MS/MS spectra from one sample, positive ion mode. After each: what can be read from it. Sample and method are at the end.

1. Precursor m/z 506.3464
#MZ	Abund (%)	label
506.3485	25	C29H48NO6+ precursor
468.3116	6
455.3108	8
359.3026	5
323.2697	8
209.1493	11
187.1503	5
185.1249	6
181.1234	11
173.1345	7
159.1138	8
157.1016	7	C12H13+
149.1331	9	C11H17+
148.0604	100	C5H10NO4+
139.1082	9
135.1170	10	C10H15+
130.0485	16
121.0978	10
109.0984	6
102.0557	12	C4H8NO2+
C29H48NO6+; most likely C29H47NO6 as [M+H]+. No structure assigned. Retention 5.3 min.
Ranked candidates for C29H47NO6 [M+H]+: 0.28 CC(CCC(=O)O)C1CCC2C3CCC4CC(OC(=O)C(N)CCC(=O)O)CCC4(C)C3CCC12C; 0.20 glutamylolithocholic acid, CC(CCC(=O)NC(CCC(=O)O)C(=O)O)C1CCC2C3CCC4CC(O)CCC4(C)C3CCC12C; 0.18 CC(CCC(=O)O)C1CCC2C3CCC4CC(OC(=O)CCC(N)C(=O)O)CCC4(C)C3CCC12C; 0.34 other

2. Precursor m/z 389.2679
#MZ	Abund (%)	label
374.2742	15
373.2730	100
356.2647	19
355.2620	83
337.2531	36
327.2680	35	C23H35O+ loss of CH2O3
319.2374	12
309.2568	27	C23H33+ loss of CH4O4
215.1793	13	C16H23+
213.1624	13	C16H21+
201.1641	24	C15H21+
199.1472	10	C15H19+
185.1325	9	C14H17+
175.1473	10	C13H19+
173.1335	14
161.1326	19	C12H17+
159.1161	14	C12H15+
147.1173	15	C11H15+
145.1012	11	C11H13+
135.1179	10
133.1033	11
107.0866	11
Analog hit: Isodeoxycholic acid | CC(CCC(=O)O)C1CCC2C3C(O)CC4CCCCC4(C)C3CC(O)C12C | [M+H]+ | delta -4.0313 | -H4. Formula C24H36O4, [M+H]+. The link is tentative. Retention 5.4 min.

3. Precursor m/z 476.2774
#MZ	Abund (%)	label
476.2762	55	C23H43NO7P+ precursor
473.2832	4
459.2690	6
458.2678	25	C23H41NO6P+ loss of H2O
415.2233	7	C21H36O6P+ loss of C2H7NO
337.2655	4
336.2614	25
335.2582	100	C21H35O3+
305.2700	7	C17H37O4+
304.2648	13	C20H34NO+
261.2213	8	C18H29O+
216.0640	10	C5H15NO6P+
198.0496	4
187.1485	4	C14H19+
165.0878	4
159.1158	4	C12H15+
135.1157	4
133.1011	4	C10H13+
131.0856	7	C10H11+
121.0995	5
109.1007	7	C8H13+
107.0855	7	C8H11+
LPE 18:3, C23H42NO7P, [M+H]+; lysophosphatidylethanolamine by its class-specific fragments. The chain is known only by its carbons and double bonds. Retention 5.9 min.

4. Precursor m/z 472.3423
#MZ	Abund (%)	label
472.3416	100	C29H46NO4+ precursor
454.3319	5	C29H44NO3+ loss of H2O
423.3324	5
414.3244	5
413.3223	8
412.3213	35	C27H42NO2+ loss of C2H4O2
394.3098	12	C27H40NO+ loss of C2H6O3
383.2905	9
366.2900	5	C26H38O+•
365.2835	5	C26H37O+
307.1974	4
256.2137	10
255.2120	43	C19H27+
213.1641	6	C16H21+
201.1555	4
173.1304	4
161.1341	12
161.0933	6
121.0640	6	C8H9O+
120.0864	4
107.0811	4
105.0714	4
The ion is C29H46NO4+. Retention 6.6 min.

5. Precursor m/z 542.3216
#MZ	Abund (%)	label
542.3208	100	C26H50NNaO7P+ precursor
539.8115	3
539.3102	2
485.2545	2
484.2526	8
483.2482	31	C23H41NaO7P+ loss of C3H9N
474.2038	2
439.2155	1
359.2504	1
355.2114	1
338.2780	2
337.2739	5	C21H37O3+
337.2043	2
228.9823	2
184.0728	1
180.9552	2
161.1313	1
146.9815	12	C2H5NaO4P+
105.1102	3
104.1070	19	C5H14NO+
C26H50NNaO7P+; most likely C26H50NO7P as [M+Na]+. No structure assigned. Retention 6.5 min.

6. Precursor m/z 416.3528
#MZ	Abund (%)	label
416.3531	100	C27H46NO2+ precursor
399.3431	5
398.3418	12	C27H44NO+ loss of H2O
274.2234	2
273.2219	9	C19H29O+
256.2134	3
255.2108	11	C19H27+
199.1475	2	C15H19+
173.1306	2
162.1351	3
161.1325	25	C12H17+
159.1164	2	C12H15+
151.1113	1	C10H15O+
149.1335	2
147.1165	4	C11H15+
145.1010	2	C11H13+
133.1013	2	C10H13+
126.1272	3	C8H16N+
124.1120	2	C8H14N+
121.1015	1	C9H13+
119.0845	1	C9H11+
114.0906	1	C6H12NO+
Tentative: Tomatidine (C27H45NO2, [M+H]+), CC1CCC2(NC1)OC1CC3C4CCC5CC(O)CCC5(C)C4CCC3(C)C1C2C, or a close isomer. Retention 5.1 min.

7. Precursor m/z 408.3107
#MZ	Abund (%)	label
392.2876	19
391.2847	62	C24H39O4+ loss of NH3
374.2772	23
373.2739	100	C24H37O3+ loss of H2O + NH3
356.2639	12
355.2635	72	C24H35O2+ loss of 2 H2O + NH3
337.2513	12	C24H33O+ loss of H9NO3
319.2444	7
310.2639	9
309.2574	31	C23H33+ loss of CH9NO4
227.1458	8
215.1804	15	C16H23+
213.1598	7
211.1465	7
201.1632	11	C15H21+
199.1483	10	C15H19+
173.1311	10
159.1163	11	C12H15+
149.1335	11
147.1164	13	C11H15+
145.1009	22	C11H13+
133.1003	11	C10H13+
The ion is C24H42NO4+. Retention 5.6 min.

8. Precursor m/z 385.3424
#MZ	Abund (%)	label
385.3423	100	C22H45N2O3+ precursor
383.3289	14
368.3314	16
367.3304	67	C22H43N2O2+ loss of H2O
366.3216	7
365.3140	8
351.3088	9
350.3035	18	C22H40NO2+ loss of H2O + NH3
347.3148	6
332.2998	5
329.2121	7
254.2088	5
220.1697	5
122.1012	5
121.1001	8
112.1120	9	C7H14N+
109.1019	5	C8H13+
107.0860	10	C8H11+
91.0520	9
The ion is C22H45N2O3+. Retention 5.1 min.

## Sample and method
Organism or sample type: Homo sapiens
Acquired on: maXis
Study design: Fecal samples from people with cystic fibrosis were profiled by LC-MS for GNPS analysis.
Clinical group: cystic fibrosis
Material: feces
Data set: CF Fecal study
